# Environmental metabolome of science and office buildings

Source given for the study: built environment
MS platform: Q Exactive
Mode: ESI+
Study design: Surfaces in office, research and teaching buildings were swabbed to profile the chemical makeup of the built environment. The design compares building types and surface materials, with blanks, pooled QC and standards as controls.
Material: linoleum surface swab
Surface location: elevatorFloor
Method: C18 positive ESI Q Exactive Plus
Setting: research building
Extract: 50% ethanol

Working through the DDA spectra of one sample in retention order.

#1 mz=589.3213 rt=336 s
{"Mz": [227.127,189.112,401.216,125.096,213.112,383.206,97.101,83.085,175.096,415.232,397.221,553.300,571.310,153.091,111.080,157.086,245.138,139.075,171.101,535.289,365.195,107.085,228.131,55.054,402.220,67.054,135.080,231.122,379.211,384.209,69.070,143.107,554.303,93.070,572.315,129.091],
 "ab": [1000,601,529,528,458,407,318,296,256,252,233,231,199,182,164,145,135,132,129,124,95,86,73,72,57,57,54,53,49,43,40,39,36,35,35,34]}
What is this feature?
The ion is C29H49O12+.
Peak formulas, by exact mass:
- 55.054 C4H7+
- 67.054 C5H7+
- 83.085 C6H11+
- 97.101 C7H13+
- 107.085 C8H11+
- 111.080 C7H11O+
- 125.096 C8H13O+
- 135.080 C9H11O+
- 139.075 C8H11O2+
- 153.091 C9H13O2+
- 157.086 C8H13O3+
- 171.101 C9H15O3+
- 175.096 C8H15O4+
- 189.112 C9H17O4+
- 213.112 C11H17O4+
- 227.127 C12H19O4+
- 231.122 C11H19O5+
- 245.138 C12H21O5+
- 365.195 C20H29O6+
- 379.211 C21H31O6+
- 383.206 C20H31O7+
- 397.221 C21H33O7+
- 401.216 C20H33O8+
- 415.232 C21H35O8+
- 535.289 C29H43O9+
- 553.300 C29H45O10+
- 571.310 C29H47O11+

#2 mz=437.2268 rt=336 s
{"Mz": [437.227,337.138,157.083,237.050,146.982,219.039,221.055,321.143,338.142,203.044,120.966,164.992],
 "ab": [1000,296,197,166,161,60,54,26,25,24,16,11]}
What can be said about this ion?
Ion C18H39NaO8P+, likely [M+Na]+ of C18H39O8P; structure open. Likely class: Organic phosphoric acids and derivatives.
Peak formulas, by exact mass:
- 146.982 C2H5NaO4P+
- 157.083 C6H14NaO3+
- 203.044 C6H13NaO4P+
- 219.039 C6H13NaO5P+
- 221.055 C6H15NaO5P+
- 237.050 C6H15NaO6P+
- 321.143 C12H27NaO6P+
- 337.138 C12H27NaO7P+
- 437.227 C18H39NaO8P+ (precursor)
Ranked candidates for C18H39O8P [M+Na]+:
- bis(2-butoxyethyl) 2-(4-hydroxybutoxy)ethyl phosphate, CCCCOCCOP(=O)(OCCOCCCC)OCCOCCCCO 0.36
- bis(2-butoxyethyl) 2-(3-hydroxybutoxy)ethyl phosphate, CCCCOCCOP(=O)(OCCOCCCC)OCCOCCC(C)O 0.25
- bis(2-butoxyethyl) 2-(2-hydroxybutoxy)ethyl phosphate, CCCCOCCOP(=O)(OCCOCCCC)OCCOCC(O)CC (in silico) 0.04
- not listed 0.35

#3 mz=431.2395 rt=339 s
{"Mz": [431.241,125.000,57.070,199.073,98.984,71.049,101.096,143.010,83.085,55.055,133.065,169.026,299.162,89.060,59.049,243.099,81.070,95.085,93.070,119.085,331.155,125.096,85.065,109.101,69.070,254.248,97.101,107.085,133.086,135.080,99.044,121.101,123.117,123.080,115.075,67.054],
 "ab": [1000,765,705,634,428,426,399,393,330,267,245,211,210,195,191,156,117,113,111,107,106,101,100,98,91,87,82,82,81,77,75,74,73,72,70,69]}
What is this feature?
Ion C18H40O9P+, likely [M+H]+ of C18H39O9P; structure open. Likely class: Organic phosphoric acids and derivatives.
Peak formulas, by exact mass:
- 55.055 C4H7+
- 57.070 C4H9+
- 59.049 C3H7O+
- 67.054 C5H7+
- 69.070 C5H9+
- 71.049 C4H7O+
- 81.070 C6H9+
- 83.085 C6H11+
- 85.065 C5H9O+
- 89.060 C4H9O2+
- 93.070 C7H9+
- 95.085 C7H11+
- 97.101 C7H13+
- 98.984 H4O4P+
- 99.044 C5H7O2+
- 101.096 C6H13O+
- 107.085 C8H11+
- 109.101 C8H13+
- 115.075 C6H11O2+
- 119.085 C9H11+
- 121.101 C9H13+
- 123.080 C8H11O+
- 123.117 C9H15+
- 125.000 C2H6O4P+
- 125.096 C8H13O+
- 133.065 C9H9O+
- 133.086 C6H13O3+
- 135.080 C9H11O+
- 143.010 C2H8O5P+
- 169.026 C4H10O5P+
- 199.073 C6H16O5P+
- 243.099 C8H20O6P+
- 299.162 C12H28O6P+
- 431.241 C18H40O9P+ (precursor)
Ranked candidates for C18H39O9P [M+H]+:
- bis(2-butoxyethyl) 2-(4-hydroperoxybutoxy)ethyl phosphate, CCCCOCCOP(=O)(OCCOCCCC)OCCOCCCCOO 0.21
- not listed 0.79

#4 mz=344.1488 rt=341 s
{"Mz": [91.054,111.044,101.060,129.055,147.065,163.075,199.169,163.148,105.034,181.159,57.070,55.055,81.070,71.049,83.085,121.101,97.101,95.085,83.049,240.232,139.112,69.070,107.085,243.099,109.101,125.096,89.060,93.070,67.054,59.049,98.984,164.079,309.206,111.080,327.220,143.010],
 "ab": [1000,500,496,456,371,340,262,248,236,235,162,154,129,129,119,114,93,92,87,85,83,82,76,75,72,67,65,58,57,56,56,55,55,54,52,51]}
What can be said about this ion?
Ion formula probably C19H22NO5+.
Peak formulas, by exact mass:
- 55.055 C4H7+
- 57.070 C4H9+
- 59.049 C3H7O+
- 67.054 C5H7+
- 69.070 C5H9+
- 71.049 C4H7O+
- 81.070 C6H9+
- 83.049 C5H7O+
- 83.085 C6H11+
- 91.054 C7H7+
- 93.070 C7H9+
- 95.085 C7H11+
- 97.101 C7H13+
- 101.060 C5H9O2+
- 105.034 C7H5O+
- 107.085 C8H11+
- 109.101 C8H13+
- 111.044 C6H7O2+
- 111.080 C7H11O+
- 121.101 C9H13+
- 125.096 C8H13O+
- 129.055 C6H9O3+
- 139.112 C9H15O+
- 147.065 C6H11O4+
- 163.075 C10H11O2+

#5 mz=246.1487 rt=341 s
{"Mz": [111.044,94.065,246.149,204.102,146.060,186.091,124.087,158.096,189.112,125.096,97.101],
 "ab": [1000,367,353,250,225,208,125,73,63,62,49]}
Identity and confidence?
The ion is C15H20NO2+.
Peak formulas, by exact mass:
- 94.065 C6H8N+
- 97.101 C7H13+
- 111.044 C6H7O2+
- 125.096 C8H13O+
- 146.060 C9H8NO+
- 158.096 C11H12N+
- 186.091 C12H12NO+
- 204.102 C12H14NO2+
- 246.149 C15H20NO2+ (precursor)

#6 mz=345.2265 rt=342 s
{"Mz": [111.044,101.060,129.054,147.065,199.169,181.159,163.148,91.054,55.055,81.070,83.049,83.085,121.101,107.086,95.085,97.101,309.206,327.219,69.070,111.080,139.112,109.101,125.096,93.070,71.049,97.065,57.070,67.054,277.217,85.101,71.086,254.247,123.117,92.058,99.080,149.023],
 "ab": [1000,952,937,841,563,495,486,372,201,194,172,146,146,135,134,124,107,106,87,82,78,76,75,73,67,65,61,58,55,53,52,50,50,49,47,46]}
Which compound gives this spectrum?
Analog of 3-hydroxylauroyl glutamic acid (CCCCCCCCCC(O)CC(=O)NC(CCC(=O)O)C(=O)O); mass difference -0.9952, +CH -N. That gives C18H32O6 ([M+H]+). Treat the relationship as a lead only.
Peak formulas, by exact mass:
- 55.055 C4H7+
- 57.070 C4H9+
- 67.054 C5H7+
- 69.070 C5H9+
- 71.086 C5H11+
- 81.070 C6H9+
- 83.049 C5H7O+
- 83.085 C6H11+
- 93.070 C7H9+
- 95.085 C7H11+
- 97.065 C6H9O+
- 97.101 C7H13+
- 101.060 C5H9O2+
- 107.086 C8H11+
- 109.101 C8H13+
- 111.080 C7H11O+
- 121.101 C9H13+
- 123.117 C9H15+
- 125.096 C8H13O+
- 129.054 C6H9O3+
- 147.065 C6H11O4+
- 163.148 C12H19+
- 181.159 C12H21O+
- 309.206 C18H29O4+

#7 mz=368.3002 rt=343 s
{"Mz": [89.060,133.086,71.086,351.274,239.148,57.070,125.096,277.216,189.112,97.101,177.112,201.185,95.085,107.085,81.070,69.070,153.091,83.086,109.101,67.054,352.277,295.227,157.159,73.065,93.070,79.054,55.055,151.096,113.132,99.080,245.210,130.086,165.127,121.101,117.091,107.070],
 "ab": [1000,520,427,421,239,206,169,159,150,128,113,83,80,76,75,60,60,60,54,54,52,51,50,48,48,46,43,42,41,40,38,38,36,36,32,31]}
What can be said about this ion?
Ion C18H42NO6+, likely [M+NH4]+ of C18H38O6; structure open. Likely class: Organooxygen compounds.
Peak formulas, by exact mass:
- 55.055 C4H7+
- 57.070 C4H9+
- 67.054 C5H7+
- 69.070 C5H9+
- 71.086 C5H11+
- 73.065 C4H9O+
- 79.054 C6H7+
- 81.070 C6H9+
- 83.086 C6H11+
- 89.060 C4H9O2+
- 93.070 C7H9+
- 95.085 C7H11+
- 97.101 C7H13+
- 107.085 C8H11+
- 109.101 C8H13+
- 113.132 C8H17+
- 125.096 C8H13O+
- 133.086 C6H13O3+
- 151.096 C6H15O4+
- 153.091 C9H13O2+
- 157.159 C10H21O+
- 177.112 C8H17O4+
- 189.112 C9H17O4+
- 201.185 C12H25O2+
- 239.148 C10H23O6+
- 351.274 C18H39O6+
Ranked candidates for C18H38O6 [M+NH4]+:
- 3,6,9,12,15-Pentaoxatricosan-1-ol, CCCCCCCCOCCOCCOCCOCCOCCO 0.29
- CCC(C)CCCCOCCOCCOCCOCCOCCO 0.11
- not listed 0.60

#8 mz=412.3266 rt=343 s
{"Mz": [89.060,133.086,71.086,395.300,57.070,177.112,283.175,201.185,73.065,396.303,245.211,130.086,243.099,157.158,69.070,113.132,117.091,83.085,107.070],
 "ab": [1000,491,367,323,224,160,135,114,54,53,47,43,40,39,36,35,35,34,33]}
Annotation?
Ion C20H46NO7+, likely [M+NH4]+ of C20H42O7; structure open. Likely class: Organooxygen compounds.
Peak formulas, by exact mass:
- 57.070 C4H9+
- 71.086 C5H11+
- 73.065 C4H9O+
- 89.060 C4H9O2+
- 133.086 C6H13O3+
- 177.112 C8H17O4+
- 201.185 C12H25O2+
- 283.175 C12H27O7+
- 395.300 C20H43O7+
Ranked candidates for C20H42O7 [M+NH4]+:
- CCCCCCCCOCCOCCOCCOCCOCCOCCO 0.47
- CCCCC(CC)COCCOCCOCCOCCOCCOCCO 0.04
- not listed 0.49

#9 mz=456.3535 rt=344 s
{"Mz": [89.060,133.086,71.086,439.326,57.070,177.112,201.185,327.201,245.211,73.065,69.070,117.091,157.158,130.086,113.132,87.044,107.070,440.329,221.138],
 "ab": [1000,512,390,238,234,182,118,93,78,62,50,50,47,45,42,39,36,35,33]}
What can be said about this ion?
Ion C22H50NO8+, likely [M+NH4]+ of C22H46O8; structure open. Likely class: Organooxygen compounds.
Peak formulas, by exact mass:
- 57.070 C4H9+
- 69.070 C5H9+
- 71.086 C5H11+
- 73.065 C4H9O+
- 89.060 C4H9O2+
- 113.132 C8H17+
- 117.091 C6H13O2+
- 133.086 C6H13O3+
- 157.158 C10H21O+
- 177.112 C8H17O4+
- 201.185 C12H25O2+
- 245.211 C14H29O3+
- 327.201 C14H31O8+
- 439.326 C22H47O8+
Ranked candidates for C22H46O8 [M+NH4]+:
- CCCCCCCCOCCOCCOCCOCCOCCOCCOCCO 0.47
- CCCCC(CC)COCCOCCOCCOCCOCCOCCOCCO 0.09
- not listed 0.44

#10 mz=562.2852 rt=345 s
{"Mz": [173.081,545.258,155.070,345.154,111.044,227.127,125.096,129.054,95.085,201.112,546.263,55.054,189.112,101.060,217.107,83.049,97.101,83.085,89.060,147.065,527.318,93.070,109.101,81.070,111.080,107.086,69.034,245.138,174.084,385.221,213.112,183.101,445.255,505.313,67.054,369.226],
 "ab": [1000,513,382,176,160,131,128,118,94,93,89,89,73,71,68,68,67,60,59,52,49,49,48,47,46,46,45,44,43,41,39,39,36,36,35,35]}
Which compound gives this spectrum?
Ion C26H44NO12+, likely [M+NH4]+ of C26H40O12; structure open.
Peak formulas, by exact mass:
- 55.054 C4H7+
- 69.034 C4H5O+
- 81.070 C6H9+
- 83.049 C5H7O+
- 83.085 C6H11+
- 89.060 C4H9O2+
- 93.070 C7H9+
- 95.085 C7H11+
- 97.101 C7H13+
- 101.060 C5H9O2+
- 107.086 C8H11+
- 109.101 C8H13+
- 111.044 C6H7O2+
- 111.080 C7H11O+
- 125.096 C8H13O+
- 129.054 C6H9O3+
- 147.065 C6H11O4+
- 155.070 C8H11O3+
- 173.081 C8H13O4+
- 189.112 C9H17O4+
- 201.112 C10H17O4+
- 217.107 C10H17O5+
- 227.127 C12H19O4+
- 245.138 C12H21O5+
- 345.154 C16H25O8+
- 385.221 C20H33O7+
- 545.258 C26H41O12+

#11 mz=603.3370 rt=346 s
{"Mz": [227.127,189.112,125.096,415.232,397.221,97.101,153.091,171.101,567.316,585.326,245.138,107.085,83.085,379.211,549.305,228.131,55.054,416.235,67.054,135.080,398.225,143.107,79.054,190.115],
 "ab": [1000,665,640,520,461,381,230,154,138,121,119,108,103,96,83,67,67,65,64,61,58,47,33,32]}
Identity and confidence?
The ion is C30H51O12+.
Peak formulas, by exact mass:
- 55.054 C4H7+
- 67.054 C5H7+
- 83.085 C6H11+
- 97.101 C7H13+
- 107.085 C8H11+
- 125.096 C8H13O+
- 135.080 C9H11O+
- 143.107 C8H15O2+
- 153.091 C9H13O2+
- 171.101 C9H15O3+
- 189.112 C9H17O4+
- 227.127 C12H19O4+
- 245.138 C12H21O5+
- 379.211 C21H31O6+
- 397.221 C21H33O7+
- 415.232 C21H35O8+
- 549.305 C30H45O9+
- 567.316 C30H47O10+
- 585.326 C30H49O11+

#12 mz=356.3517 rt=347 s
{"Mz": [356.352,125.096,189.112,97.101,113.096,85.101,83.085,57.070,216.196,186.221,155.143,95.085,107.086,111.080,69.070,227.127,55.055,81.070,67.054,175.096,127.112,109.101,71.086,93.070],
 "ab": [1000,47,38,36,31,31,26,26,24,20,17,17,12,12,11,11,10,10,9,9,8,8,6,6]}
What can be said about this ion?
The ion is C22H46NO2+.
Peak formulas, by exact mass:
- 55.055 C4H7+
- 57.070 C4H9+
- 67.054 C5H7+
- 69.070 C5H9+
- 71.086 C5H11+
- 81.070 C6H9+
- 83.085 C6H11+
- 85.101 C6H13+
- 93.070 C7H9+
- 95.085 C7H11+
- 97.101 C7H13+
- 107.086 C8H11+
- 109.101 C8H13+
- 111.080 C7H11O+
- 113.096 C7H13O+
- 125.096 C8H13O+
- 127.112 C8H15O+
- 155.143 C10H19O+
- 186.221 C12H28N+
- 216.196 C12H26NO2+
- 356.352 C22H46NO2+ (precursor)
Ranked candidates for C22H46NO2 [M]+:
- CCCCCCCCCC[N+](C)(C)CCCCCCCCCC(=O)O (in silico) 0.11
- not listed 0.89
